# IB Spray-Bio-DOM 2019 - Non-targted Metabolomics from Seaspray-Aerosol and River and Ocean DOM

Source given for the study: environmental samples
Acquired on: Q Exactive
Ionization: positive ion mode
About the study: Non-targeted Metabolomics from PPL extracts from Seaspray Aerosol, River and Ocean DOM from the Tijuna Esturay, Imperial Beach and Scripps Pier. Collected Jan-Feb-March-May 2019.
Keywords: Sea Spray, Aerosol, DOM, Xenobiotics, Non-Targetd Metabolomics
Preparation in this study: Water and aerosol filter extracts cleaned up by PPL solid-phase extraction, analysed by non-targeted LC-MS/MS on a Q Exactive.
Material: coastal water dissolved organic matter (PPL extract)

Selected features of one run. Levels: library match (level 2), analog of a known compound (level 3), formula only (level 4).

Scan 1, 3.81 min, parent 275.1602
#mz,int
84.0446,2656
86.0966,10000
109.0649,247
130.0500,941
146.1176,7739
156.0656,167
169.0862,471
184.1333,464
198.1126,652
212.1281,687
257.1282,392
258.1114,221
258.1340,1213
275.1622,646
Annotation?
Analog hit: gamma-Glutamylleucine | CC(C)CC(NC(=O)CCC(N)C(=O)O)C(=O)O | [M+H]+ | delta +14.0157 | +CH2. Ion C12H23N2O5+, neutral C12H22N2O5. Likely change: one more CH2 (methylated form or homolog).
Annotated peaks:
- 84.0446 C4H6NO+
- 86.0966 C5H12N+
- 130.0500 C5H8NO3+
- 146.1176 C7H16NO2+
- 156.0656 C7H10NO3+
- 169.0862 C9H13O3+
- 184.1333 C10H18NO2+ (loss of C2H5NO3)
- 198.1126 C10H16NO3+ (loss of C2H7NO2)
- 212.1281 C11H18NO3+ (loss of CH5NO2)
- 258.1340 C12H20NO5+ (loss of NH3)
- 275.1622 precursor

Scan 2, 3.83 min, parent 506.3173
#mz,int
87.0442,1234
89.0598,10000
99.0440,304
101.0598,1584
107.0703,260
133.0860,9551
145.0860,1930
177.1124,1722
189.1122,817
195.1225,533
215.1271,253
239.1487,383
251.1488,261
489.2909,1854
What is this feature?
C21H48NO12+; most likely C21H44O12 as [M+NH4]+. No structure assigned. Estimated probability 0.99.
Structure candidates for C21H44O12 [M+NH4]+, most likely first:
- OCCOCCOCCOCCOCCOCC(O)COCCOCCOCCOCCO (in silico) (6%)
- OCCOCCOCCOCCOCCOCCOCC(O)COCCOCCOCCO (in silico) (6%)
- not listed (88%)
Annotated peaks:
- 87.0442 C4H7O2+
- 89.0598 C4H9O2+
- 101.0598 C5H9O2+
- 133.0860 C6H13O3+
- 145.0860 C7H13O3+
- 177.1124 C8H17O4+
- 189.1122 C9H17O4+
- 195.1225 C8H19O5+
- 489.2909 C21H45O12+ (loss of NH3)

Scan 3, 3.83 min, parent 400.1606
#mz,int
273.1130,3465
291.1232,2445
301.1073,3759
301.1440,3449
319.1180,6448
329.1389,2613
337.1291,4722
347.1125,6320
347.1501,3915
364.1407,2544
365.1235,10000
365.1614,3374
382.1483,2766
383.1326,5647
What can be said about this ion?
C18H26NO9+; most likely C18H22O9 as [M+NH4]+. No structure assigned. Estimated probability 0.96.
Annotated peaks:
- 273.1130 C16H17O4+
- 291.1232 C16H19O5+
- 301.1073 C17H17O5+ (loss of CH9NO4)
- 319.1180 C17H19O6+ (loss of CH7NO3)
- 337.1291 C17H21O7+ (loss of CH5NO2)
- 347.1125 C18H19O7+ (loss of 2 H2O + NH3)
- 365.1235 C18H21O8+ (loss of H2O + NH3)

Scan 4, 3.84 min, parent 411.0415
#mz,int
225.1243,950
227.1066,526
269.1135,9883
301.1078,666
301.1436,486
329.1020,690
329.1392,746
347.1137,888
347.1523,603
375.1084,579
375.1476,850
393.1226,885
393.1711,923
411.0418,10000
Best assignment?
No annotation.

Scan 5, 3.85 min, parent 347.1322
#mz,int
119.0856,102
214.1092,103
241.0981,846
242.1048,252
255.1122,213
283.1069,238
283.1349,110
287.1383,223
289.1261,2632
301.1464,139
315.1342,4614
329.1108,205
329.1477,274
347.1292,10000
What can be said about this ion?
Unassigned.

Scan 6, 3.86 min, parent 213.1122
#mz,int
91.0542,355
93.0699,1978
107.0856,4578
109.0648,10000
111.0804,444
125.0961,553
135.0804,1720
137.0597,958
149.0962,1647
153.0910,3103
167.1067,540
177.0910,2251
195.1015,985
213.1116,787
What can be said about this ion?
The ion is C11H17O4+. Estimated probability 1.00.
Annotated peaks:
- 93.0699 C7H9+
- 107.0856 C8H11+
- 109.0648 C7H9O+
- 111.0804 C7H11O+
- 125.0961 C8H13O+ (loss of C3H4O3)
- 135.0804 C9H11O+ (loss of C2H6O3)
- 137.0597 C8H9O2+ (loss of C3H8O2)
- 149.0962 C10H13O+ (loss of CH2O2 + H2O)
- 153.0910 C9H13O2+ (loss of C2H4O2)
- 167.1067 C10H15O2+ (loss of CH2O2)
- 177.0910 C11H13O2+ (loss of 2 H2O)
- 195.1015 C11H15O3+ (loss of H2O)
- 213.1116 precursor

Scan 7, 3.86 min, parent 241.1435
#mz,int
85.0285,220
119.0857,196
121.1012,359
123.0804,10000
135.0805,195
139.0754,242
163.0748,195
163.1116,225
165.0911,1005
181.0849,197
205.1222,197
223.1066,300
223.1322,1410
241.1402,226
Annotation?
C13H21O4+; most likely C13H20O4 as [M+H]+. No structure assigned. Estimated probability 0.95.
Annotated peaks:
- 165.0911 C10H13O2+ (loss of C3H8O2)
- 223.1322 C13H19O3+ (loss of H2O)

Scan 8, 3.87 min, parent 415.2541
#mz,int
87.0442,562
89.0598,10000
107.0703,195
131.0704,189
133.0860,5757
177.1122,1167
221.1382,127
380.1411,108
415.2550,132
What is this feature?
C18H38O10, [M+H]+: Nonaethylene glycol or an isomer (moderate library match). OCCOCCOCCOCCOCCOCCOCCOCCOCCO.
Annotated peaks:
- 87.0442 C4H7O2+
- 89.0598 C4H9O2+
- 107.0703 C4H11O3+
- 131.0704 C6H11O3+
- 133.0860 C6H13O3+
- 177.1122 C8H17O4+
- 221.1382 C10H21O5+
- 415.2550 precursor

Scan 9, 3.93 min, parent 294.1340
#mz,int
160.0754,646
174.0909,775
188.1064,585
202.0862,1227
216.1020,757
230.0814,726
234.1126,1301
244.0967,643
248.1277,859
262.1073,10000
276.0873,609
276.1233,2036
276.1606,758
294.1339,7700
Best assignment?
C15H20NO5+; most likely C15H19NO5 as [M+H]+. No structure assigned. Estimated probability 0.89.
Annotated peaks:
- 160.0754 C10H10NO+
- 174.0909 C11H12NO+
- 188.1064 C12H14NO+
- 202.0862 C12H12NO2+ (loss of C3H8O3)
- 216.1020 C13H14NO2+ (loss of C2H6O3)
- 230.0814 C13H12NO3+ (loss of C2H8O2)
- 234.1126 C13H16NO3+ (loss of C2H4O2)
- 244.0967 C14H14NO3+ (loss of CH6O2)
- 248.1277 C14H18NO3+ (loss of CH2O2)
- 262.1073 C14H16NO4+ (loss of CH4O)
- 276.1233 C15H18NO4+ (loss of H2O)
- 294.1339 precursor

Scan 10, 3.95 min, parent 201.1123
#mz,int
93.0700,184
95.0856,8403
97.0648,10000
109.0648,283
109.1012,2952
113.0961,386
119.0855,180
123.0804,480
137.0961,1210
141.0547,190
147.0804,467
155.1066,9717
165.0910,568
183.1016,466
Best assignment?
C10H17O4+; most likely C10H16O4 as [M+H]+. No structure assigned. Estimated probability 0.82.
Annotated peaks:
- 95.0856 C7H11+
- 97.0648 C6H9O+
- 109.1012 C8H13+ (loss of C2H4O4)
- 137.0961 C9H13O+ (loss of CH2O2 + H2O)
- 147.0804 C10H11O+ (loss of 3 H2O)
- 155.1066 C9H15O2+ (loss of CH2O2)
- 165.0910 C10H13O2+ (loss of 2 H2O)
- 183.1016 C10H15O3+ (loss of H2O)

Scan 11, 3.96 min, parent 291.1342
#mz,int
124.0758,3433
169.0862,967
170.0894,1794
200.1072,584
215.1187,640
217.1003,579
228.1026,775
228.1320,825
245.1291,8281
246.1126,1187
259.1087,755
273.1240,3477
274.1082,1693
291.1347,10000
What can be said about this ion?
The ion is C15H19N2O4+. Estimated probability 1.00.
Annotated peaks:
- 124.0758 C7H10NO+
- 169.0862 C9H13O3+
- 200.1072 C13H14NO+ (loss of C2H5NO3)
- 215.1187 C13H15N2O+ (loss of C2H4O3)
- 228.1026 C14H14NO2+ (loss of CH5NO2)
- 245.1291 C14H17N2O2+ (loss of CH2O2)
- 246.1126 C14H16NO3+ (loss of CH3NO)
- 259.1087 C14H15N2O3+ (loss of CH4O)
- 273.1240 C15H17N2O3+ (loss of H2O)
- 274.1082 C15H16NO4+ (loss of NH3)
- 291.1347 precursor

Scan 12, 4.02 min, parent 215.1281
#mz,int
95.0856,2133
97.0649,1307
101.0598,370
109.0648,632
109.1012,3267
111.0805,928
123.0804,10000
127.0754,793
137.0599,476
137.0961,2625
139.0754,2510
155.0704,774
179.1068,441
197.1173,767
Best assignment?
The ion is C11H19O4+. This ion alone may not settle the call. Estimated probability 0.97.
Annotated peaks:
- 95.0856 C7H11+
- 97.0649 C6H9O+
- 109.0648 C7H9O+
- 109.1012 C8H13+
- 111.0805 C7H11O+
- 127.0754 C7H11O2+ (loss of C4H8O2)
- 137.0599 C8H9O2+ (loss of C3H10O2)
- 137.0961 C9H13O+ (loss of C2H6O3)
- 139.0754 C8H11O2+ (loss of C3H8O2)
- 155.0704 C8H11O3+ (loss of C3H8O)
- 179.1068 C11H15O2+ (loss of 2 H2O)
- 197.1173 C11H17O3+ (loss of H2O)

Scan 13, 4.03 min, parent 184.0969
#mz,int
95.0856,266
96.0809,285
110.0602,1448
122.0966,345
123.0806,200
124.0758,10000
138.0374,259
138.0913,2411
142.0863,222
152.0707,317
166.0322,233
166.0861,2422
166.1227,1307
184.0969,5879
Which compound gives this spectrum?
The ion is C9H14NO3+. Estimated probability 1.00.
Annotated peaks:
- 110.0602 C6H8NO+ (loss of C3H6O2)
- 124.0758 C7H10NO+ (loss of C2H4O2)
- 138.0913 C8H12NO+ (loss of CH2O2)
- 166.0861 C9H12NO2+ (loss of H2O)
- 184.0969 precursor

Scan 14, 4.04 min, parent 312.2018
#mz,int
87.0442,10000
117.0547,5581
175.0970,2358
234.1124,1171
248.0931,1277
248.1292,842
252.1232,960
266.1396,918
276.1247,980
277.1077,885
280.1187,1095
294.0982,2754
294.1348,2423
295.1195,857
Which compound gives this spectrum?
C13H30NO7+; most likely C13H26O7 as [M+NH4]+. No structure assigned. Estimated probability 0.93.
Annotated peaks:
- 87.0442 C4H7O2+
- 117.0547 C5H9O3+

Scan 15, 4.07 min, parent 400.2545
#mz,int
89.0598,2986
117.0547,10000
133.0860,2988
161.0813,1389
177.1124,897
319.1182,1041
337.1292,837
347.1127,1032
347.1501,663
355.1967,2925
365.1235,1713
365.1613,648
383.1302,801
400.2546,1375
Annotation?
C17H38NO9+; most likely C17H34O9 as [M+NH4]+. No structure assigned. Estimated probability 0.98.
Structure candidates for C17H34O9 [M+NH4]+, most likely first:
- CCOC(=O)CCOCCOCCOCCOCCOCCOCCO (44%)
- CCOCCOCCOCCOCCOCCOCCOCC(=O)OC (3%)
- not listed (53%)
Annotated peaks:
- 89.0598 C4H9O2+
- 117.0547 C5H9O3+
- 133.0860 C6H13O3+
- 161.0813 C7H13O4+
- 177.1124 C8H17O4+
- 355.1967 C15H31O9+ (loss of C2H7N)
- 400.2546 precursor

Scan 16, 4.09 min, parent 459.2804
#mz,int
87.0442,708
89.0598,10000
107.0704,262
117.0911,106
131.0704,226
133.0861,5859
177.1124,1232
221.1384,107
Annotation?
The ion is C20H43O11+. Estimated probability 0.99.
Annotated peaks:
- 87.0442 C4H7O2+
- 89.0598 C4H9O2+
- 133.0861 C6H13O3+
- 177.1124 C8H17O4+

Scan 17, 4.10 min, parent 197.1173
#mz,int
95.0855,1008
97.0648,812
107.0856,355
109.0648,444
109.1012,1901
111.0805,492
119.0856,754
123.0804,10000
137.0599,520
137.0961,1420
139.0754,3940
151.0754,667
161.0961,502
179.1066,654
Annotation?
The ion is C11H17O3+. Estimated probability 0.99.
Annotated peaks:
- 95.0855 C7H11+
- 97.0648 C6H9O+
- 109.0648 C7H9O+ (loss of C4H8O2)
- 109.1012 C8H13+ (loss of C3H4O3)
- 111.0805 C7H11O+ (loss of C4H6O2)
- 119.0856 C9H11+ (loss of C2H6O3)
- 137.0599 C8H9O2+ (loss of C3H8O)
- 137.0961 C9H13O+ (loss of C2H4O2)
- 139.0754 C8H11O2+ (loss of C3H6O)
- 151.0754 C9H11O2+ (loss of C2H6O)
- 161.0961 C11H13O+ (loss of 2 H2O)
- 179.1066 C11H15O2+ (loss of H2O)

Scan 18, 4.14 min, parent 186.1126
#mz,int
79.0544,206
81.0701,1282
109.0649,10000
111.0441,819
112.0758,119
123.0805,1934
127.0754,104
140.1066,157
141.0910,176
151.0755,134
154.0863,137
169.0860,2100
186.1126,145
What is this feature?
C9H16NO3+; most likely C9H12O3 as [M+NH4]+. No structure assigned. Estimated probability 0.96.
Structure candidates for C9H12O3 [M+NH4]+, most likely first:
- 3-methyl-2-(3-oxobutyl)-2H-furan-5-one, CC(=O)CCC1OC(=O)C=C1C (8%)
- 3,5-dimethyl-5-(2-oxopropyl)furan-2-one, CC(=O)CC1(C)C=C(C)C(=O)O1 (3%)
- not listed (89%)
Annotated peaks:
- 81.0701 C6H9+
- 109.0649 C7H9O+ (loss of C2H7NO2)
- 111.0441 C6H7O2+ (loss of C3H9NO)
- 169.0860 C9H13O3+ (loss of NH3)
- 186.1126 precursor

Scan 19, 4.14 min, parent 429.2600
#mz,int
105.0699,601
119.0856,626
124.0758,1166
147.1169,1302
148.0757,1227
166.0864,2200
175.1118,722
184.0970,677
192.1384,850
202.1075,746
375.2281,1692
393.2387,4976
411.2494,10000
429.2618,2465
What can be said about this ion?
C21H37N2O7+; most likely C21H36N2O7 as [M+H]+. No structure assigned. Estimated probability 0.98.
Annotated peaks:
- 105.0699 C8H9+
- 119.0856 C9H11+
- 124.0758 C7H10NO+
- 147.1169 C11H15+
- 148.0757 C9H10NO+
- 166.0864 C9H12NO2+
- 175.1118 C12H15O+
- 184.0970 C9H14NO3+
- 192.1384 C12H18NO+
- 202.1075 C9H16NO4+
- 375.2281 C21H31N2O4+ (loss of 3 H2O)
- 393.2387 C21H33N2O5+ (loss of 2 H2O)
- 411.2494 C21H35N2O6+ (loss of H2O)
- 429.2618 precursor

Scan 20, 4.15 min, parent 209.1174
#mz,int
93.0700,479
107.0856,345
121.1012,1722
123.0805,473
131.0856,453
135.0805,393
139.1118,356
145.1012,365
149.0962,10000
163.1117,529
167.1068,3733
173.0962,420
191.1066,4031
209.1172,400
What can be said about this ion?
The ion is C12H17O3+. Possibly formed in the source. Estimated probability 1.00.
Annotated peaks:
- 93.0700 C7H9+
- 131.0856 C10H11+ (loss of C2H6O3)
- 149.0962 C10H13O+ (loss of C2H4O2)
- 163.1117 C11H15O+ (loss of CH2O2)
- 167.1068 C10H15O2+ (loss of C2H2O)
- 173.0962 C12H13O+ (loss of 2 H2O)
- 191.1066 C12H15O2+ (loss of H2O)
- 209.1172 precursor
